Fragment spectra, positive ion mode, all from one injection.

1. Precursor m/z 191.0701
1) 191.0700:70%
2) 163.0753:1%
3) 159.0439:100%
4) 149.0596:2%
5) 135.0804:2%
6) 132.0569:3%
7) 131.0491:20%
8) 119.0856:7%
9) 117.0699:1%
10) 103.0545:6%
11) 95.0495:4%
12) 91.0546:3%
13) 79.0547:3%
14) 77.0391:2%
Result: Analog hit: Sinapyl alcohol | COc1cc(C=CCO)cc(OC)c1O | [M+H-H2O]+ | delta -2.0157 | -H2. Ion formula C11H11O3+. Treat the relationship as a lead only. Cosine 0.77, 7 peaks. Retention 2.3 min.
Peak formulas, by exact mass: 191.0700 = C11H11O3+ (precursor); 163.0753 = C10H11O2+ loss of CO; 159.0439 = C10H7O2+ loss of CH4O; 149.0596 = C9H9O2+ loss of C2H2O; 135.0804 = C9H11O+ loss of C2O2; 131.0491 = C9H7O+ loss of C2H4O2; 119.0856 = C9H11+ loss of C2O3; 117.0699 = C9H9+ loss of C2H2O3; 103.0545 = C8H7+ loss of C3H4O3; 95.0495 = C6H7O+ loss of C5H4O2; 91.0546 = C7H7+; 79.0547 = C6H7+; 77.0391 = C6H5+

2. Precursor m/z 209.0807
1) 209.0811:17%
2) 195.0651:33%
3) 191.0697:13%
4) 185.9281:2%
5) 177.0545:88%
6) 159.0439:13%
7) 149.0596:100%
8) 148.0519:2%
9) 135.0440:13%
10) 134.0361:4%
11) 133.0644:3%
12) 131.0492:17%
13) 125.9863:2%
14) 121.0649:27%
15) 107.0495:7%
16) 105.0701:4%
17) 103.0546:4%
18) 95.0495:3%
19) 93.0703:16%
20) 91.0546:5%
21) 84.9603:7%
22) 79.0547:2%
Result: Composition C11H13O4+; not identified further. Retention 2.3 min.
Peak formulas, by exact mass: 209.0811 = C11H13O4+ (precursor); 195.0651 = C10H11O4+ loss of CH2; 191.0697 = C11H11O3+ loss of H2O; 177.0545 = C10H9O3+ loss of CH4O; 159.0439 = C10H7O2+ loss of CH6O2; 149.0596 = C9H9O2+ loss of C2H4O2; 135.0440 = C8H7O2+ loss of C3H6O2; 131.0492 = C9H7O+ loss of C2H6O3; 121.0649 = C8H9O+ loss of C3H4O3; 107.0495 = C7H7O+; 93.0703 = C7H9+; 91.0546 = C7H7+

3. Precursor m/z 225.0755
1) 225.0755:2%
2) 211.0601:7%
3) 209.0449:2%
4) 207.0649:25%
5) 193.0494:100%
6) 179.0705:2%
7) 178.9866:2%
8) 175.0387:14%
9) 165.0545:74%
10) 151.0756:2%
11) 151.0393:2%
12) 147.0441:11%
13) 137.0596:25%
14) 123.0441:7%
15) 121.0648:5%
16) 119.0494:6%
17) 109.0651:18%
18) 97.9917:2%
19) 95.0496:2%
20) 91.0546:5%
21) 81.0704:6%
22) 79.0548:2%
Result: Composition C11H13O5+; not identified further. Retention 2.4 min.
Peak formulas, by exact mass: 225.0755 = C11H13O5+ (precursor); 211.0601 = C10H11O5+ loss of CH2; 207.0649 = C11H11O4+ loss of H2O; 193.0494 = C10H9O4+ loss of CH4O; 175.0387 = C10H7O3+ loss of CH6O2; 165.0545 = C9H9O3+ loss of C2H4O2; 147.0441 = C9H7O2+ loss of C2H6O3; 137.0596 = C8H9O2+ loss of C3H4O3; 123.0441 = C7H7O2+; 121.0648 = C8H9O+; 119.0494 = C8H7O+; 109.0651 = C7H9O+; 91.0546 = C7H7+; 81.0704 = C6H9+

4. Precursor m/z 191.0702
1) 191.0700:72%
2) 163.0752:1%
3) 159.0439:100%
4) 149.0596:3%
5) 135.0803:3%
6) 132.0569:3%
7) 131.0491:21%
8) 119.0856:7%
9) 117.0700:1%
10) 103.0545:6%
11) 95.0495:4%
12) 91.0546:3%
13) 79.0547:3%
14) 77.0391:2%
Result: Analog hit: Sinapyl alcohol | COc1cc(C=CCO)cc(OC)c1O | [M+H-H2O]+ | delta -2.0157 | -H2. Ion formula C11H11O3+. Treat the relationship as a lead only. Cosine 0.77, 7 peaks. Retention 2.4 min.
Peak formulas, by exact mass: 191.0700 = C11H11O3+ (precursor); 163.0752 = C10H11O2+ loss of CO; 159.0439 = C10H7O2+ loss of CH4O; 149.0596 = C9H9O2+ loss of C2H2O; 135.0803 = C9H11O+ loss of C2O2; 131.0491 = C9H7O+ loss of C2H4O2; 119.0856 = C9H11+ loss of C2O3; 117.0700 = C9H9+ loss of C2H2O3; 103.0545 = C8H7+ loss of C3H4O3; 95.0495 = C6H7O+ loss of C5H4O2; 91.0546 = C7H7+; 79.0547 = C6H7+; 77.0391 = C6H5+

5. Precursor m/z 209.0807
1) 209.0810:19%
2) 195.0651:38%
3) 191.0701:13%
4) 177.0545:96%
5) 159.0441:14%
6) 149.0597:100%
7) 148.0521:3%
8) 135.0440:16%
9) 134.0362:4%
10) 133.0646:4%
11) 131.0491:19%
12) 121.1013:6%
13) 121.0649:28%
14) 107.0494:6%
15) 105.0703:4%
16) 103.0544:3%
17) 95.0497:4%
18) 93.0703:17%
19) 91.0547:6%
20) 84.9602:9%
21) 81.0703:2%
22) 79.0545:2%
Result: Composition C11H13O4+; not identified further. May be an in-source fragment. Retention 2.4 min.
Peak formulas, by exact mass: 209.0810 = C11H13O4+ (precursor); 195.0651 = C10H11O4+ loss of CH2; 191.0701 = C11H11O3+ loss of H2O; 177.0545 = C10H9O3+ loss of CH4O; 159.0441 = C10H7O2+ loss of CH6O2; 149.0597 = C9H9O2+ loss of C2H4O2; 135.0440 = C8H7O2+ loss of C3H6O2; 131.0491 = C9H7O+ loss of C2H6O3; 121.1013 = C9H13+ loss of C2O4; 121.0649 = C8H9O+ loss of C3H4O3; 107.0494 = C7H7O+; 93.0703 = C7H9+; 91.0547 = C7H7+

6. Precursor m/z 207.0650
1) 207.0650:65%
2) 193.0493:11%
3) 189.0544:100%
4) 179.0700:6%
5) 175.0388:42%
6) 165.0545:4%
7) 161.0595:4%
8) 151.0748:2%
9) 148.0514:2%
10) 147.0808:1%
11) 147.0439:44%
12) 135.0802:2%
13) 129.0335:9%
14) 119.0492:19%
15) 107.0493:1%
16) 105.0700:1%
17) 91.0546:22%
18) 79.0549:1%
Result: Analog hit: 5-(3,4-Dihydroxybenzyl)-4,5-dihydrofuran-2(3H)-one | O=C1CCC(Cc2ccc(O)c(O)c2)O1 | [M+H]+ | delta -2.0157 | -H2. Ion C11H11O4+, neutral C11H10O4. The scaffold is a hypothesis. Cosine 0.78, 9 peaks. Retention 2.4 min.
Peak formulas, by exact mass: 207.0650 = C11H11O4+ (precursor); 189.0544 = C11H9O3+ loss of H2O; 179.0700 = C10H11O3+ loss of CO; 175.0388 = C10H7O3+ loss of CH4O; 161.0595 = C10H9O2+ loss of CH2O2; 147.0439 = C9H7O2+ loss of C2H4O2; 135.0802 = C9H11O+ loss of C2O3; 119.0492 = C8H7O+ loss of C3H4O3; 107.0493 = C7H7O+; 105.0700 = C8H9+

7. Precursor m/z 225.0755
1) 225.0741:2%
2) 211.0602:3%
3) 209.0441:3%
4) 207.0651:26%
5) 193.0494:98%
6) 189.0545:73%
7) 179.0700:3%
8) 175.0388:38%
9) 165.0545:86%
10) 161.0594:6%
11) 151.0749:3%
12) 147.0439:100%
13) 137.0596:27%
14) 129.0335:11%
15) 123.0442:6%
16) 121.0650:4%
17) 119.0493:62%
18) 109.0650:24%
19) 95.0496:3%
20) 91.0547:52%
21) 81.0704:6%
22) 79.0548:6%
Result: Composition C11H13O5+; not identified further. Likely class: Prenol lipids. Retention 2.5 min.
Peak formulas, by exact mass: 225.0741 = C11H13O5+ (precursor); 207.0651 = C11H11O4+ loss of H2O; 193.0494 = C10H9O4+ loss of CH4O; 189.0545 = C11H9O3+ loss of 2 H2O; 175.0388 = C10H7O3+ loss of CH6O2; 165.0545 = C9H9O3+ loss of C2H4O2; 161.0594 = C10H9O2+ loss of CH2O2 + H2O; 147.0439 = C9H7O2+ loss of C2H6O3; 137.0596 = C8H9O2+ loss of C3H4O3; 129.0335 = C9H5O+ loss of C2H8O4; 123.0442 = C7H7O2+; 121.0650 = C8H9O+; 119.0493 = C8H7O+; 109.0650 = C7H9O+; 91.0547 = C7H7+; 81.0704 = C6H9+; 79.0548 = C6H7+

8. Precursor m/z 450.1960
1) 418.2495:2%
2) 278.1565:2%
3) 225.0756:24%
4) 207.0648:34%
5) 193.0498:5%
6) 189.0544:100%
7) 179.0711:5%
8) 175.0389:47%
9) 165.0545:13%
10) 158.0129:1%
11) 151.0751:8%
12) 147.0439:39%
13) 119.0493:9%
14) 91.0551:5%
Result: C19H32NO11+; most likely C19H28O11 as [M+NH4]+. No structure assigned. Retention 2.5 min.
Peak formulas, by exact mass: 225.0756 = C11H13O5+; 207.0648 = C11H11O4+; 193.0498 = C10H9O4+; 189.0544 = C11H9O3+; 179.0711 = C10H11O3+; 175.0389 = C10H7O3+; 165.0545 = C9H9O3+; 151.0751 = C9H11O2+; 147.0439 = C9H7O2+; 119.0493 = C8H7O+; 91.0551 = C7H7+
Ranked candidates for C19H28O11 [M+NH4]+: 0.50 CCOC1C=C(CO)C2C(OC3OC(CO)C(O)C(O)C3O)OC=C(C(=O)OC)C12; 0.14 CCOC1C=C(C)C2C(OC3OC(CO)C(O)C(O)C3O)OC=C(C(=O)OC)C12O; 0.06 CC=C1C(OC2OC(CO)C(O)C(O)C2O)OC=C(C(=O)OC)C1CC(=O)OCC; 0.30 none of these

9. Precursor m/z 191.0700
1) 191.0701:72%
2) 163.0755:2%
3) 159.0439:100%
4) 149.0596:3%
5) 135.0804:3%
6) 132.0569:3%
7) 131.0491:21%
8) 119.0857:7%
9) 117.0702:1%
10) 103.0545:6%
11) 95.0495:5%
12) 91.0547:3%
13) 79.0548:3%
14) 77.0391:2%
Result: Level 3: related to the [M+H-H2O]+ ion of Sinapyl alcohol, COc1cc(C=CCO)cc(OC)c1O, with -H2 (-2.0157 Da). Ion formula C11H11O3+. Treat the relationship as a lead only. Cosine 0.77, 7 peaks. Retention 2.5 min.
Peak formulas, by exact mass: 191.0701 = C11H11O3+ (precursor); 163.0755 = C10H11O2+ loss of CO; 159.0439 = C10H7O2+ loss of CH4O; 149.0596 = C9H9O2+ loss of C2H2O; 135.0804 = C9H11O+ loss of C2O2; 131.0491 = C9H7O+ loss of C2H4O2; 119.0857 = C9H11+ loss of C2O3; 117.0702 = C9H9+ loss of C2H2O3; 103.0545 = C8H7+ loss of C3H4O3; 95.0495 = C6H7O+ loss of C5H4O2; 91.0547 = C7H7+; 79.0548 = C6H7+; 77.0391 = C6H5+

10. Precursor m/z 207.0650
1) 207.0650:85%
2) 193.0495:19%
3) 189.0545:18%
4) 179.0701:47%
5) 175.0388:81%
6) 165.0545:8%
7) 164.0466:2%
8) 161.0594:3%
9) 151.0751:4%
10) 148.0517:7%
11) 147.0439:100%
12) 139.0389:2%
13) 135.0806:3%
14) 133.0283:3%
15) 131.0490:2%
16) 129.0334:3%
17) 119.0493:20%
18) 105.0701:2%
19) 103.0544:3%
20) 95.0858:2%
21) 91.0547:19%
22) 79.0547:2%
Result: Composition C11H11O4+; not identified further. Retention 2.5 min.
Peak formulas, by exact mass: 207.0650 = C11H11O4+ (precursor); 193.0495 = C10H9O4+ loss of CH2; 189.0545 = C11H9O3+ loss of H2O; 179.0701 = C10H11O3+ loss of CO; 175.0388 = C10H7O3+ loss of CH4O; 165.0545 = C9H9O3+ loss of C2H2O; 147.0439 = C9H7O2+ loss of C2H4O2; 119.0493 = C8H7O+ loss of C3H4O3; 91.0547 = C7H7+

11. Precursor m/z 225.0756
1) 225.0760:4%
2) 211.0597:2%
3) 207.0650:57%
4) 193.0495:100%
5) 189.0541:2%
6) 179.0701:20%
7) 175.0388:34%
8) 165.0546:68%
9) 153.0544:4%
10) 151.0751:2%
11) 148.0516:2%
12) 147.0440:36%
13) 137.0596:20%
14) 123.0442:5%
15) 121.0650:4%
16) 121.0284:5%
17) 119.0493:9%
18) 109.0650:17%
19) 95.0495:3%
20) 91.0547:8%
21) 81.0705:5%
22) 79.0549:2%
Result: Composition C11H13O5+; not identified further. Retention 2.5 min.
Peak formulas, by exact mass: 225.0760 = C11H13O5+ (precursor); 207.0650 = C11H11O4+ loss of H2O; 193.0495 = C10H9O4+ loss of CH4O; 179.0701 = C10H11O3+ loss of CH2O2; 175.0388 = C10H7O3+ loss of CH6O2; 165.0546 = C9H9O3+ loss of C2H4O2; 147.0440 = C9H7O2+ loss of C2H6O3; 137.0596 = C8H9O2+ loss of C3H4O3; 123.0442 = C7H7O2+; 121.0284 = C7H5O2+; 119.0493 = C8H7O+; 109.0650 = C7H9O+; 91.0547 = C7H7+; 81.0705 = C6H9+

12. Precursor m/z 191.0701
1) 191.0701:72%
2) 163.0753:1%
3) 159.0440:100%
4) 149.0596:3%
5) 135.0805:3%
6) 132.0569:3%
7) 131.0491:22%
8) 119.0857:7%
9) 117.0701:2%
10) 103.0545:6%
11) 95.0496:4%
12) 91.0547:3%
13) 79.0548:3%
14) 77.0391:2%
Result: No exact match. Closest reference: Sinapyl alcohol, COc1cc(C=CCO)cc(OC)c1O ([M+H-H2O]+ 193.0859), shifted by -2.0157 (-H2). That gives C11H11O3+. Treat the relationship as a lead only. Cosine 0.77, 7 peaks. Retention 2.6 min.
Peak formulas, by exact mass: 191.0701 = C11H11O3+ (precursor); 163.0753 = C10H11O2+ loss of CO; 159.0440 = C10H7O2+ loss of CH4O; 149.0596 = C9H9O2+ loss of C2H2O; 135.0805 = C9H11O+ loss of C2O2; 131.0491 = C9H7O+ loss of C2H4O2; 119.0857 = C9H11+ loss of C2O3; 117.0701 = C9H9+ loss of C2H2O3; 103.0545 = C8H7+ loss of C3H4O3; 95.0496 = C6H7O+ loss of C5H4O2; 91.0547 = C7H7+; 79.0548 = C6H7+; 77.0391 = C6H5+

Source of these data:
Organism: Stachytarpheta cayennensis
Acquired on: Q Exactive
Preparation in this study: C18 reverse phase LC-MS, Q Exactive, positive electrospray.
Run details: latitude and longitude as deposited: 21.63 N, 158.05 W; material: plant; method: C18 reverse phase, positive mode, Q Exactive; extract: methanol-water (4:1)
Study: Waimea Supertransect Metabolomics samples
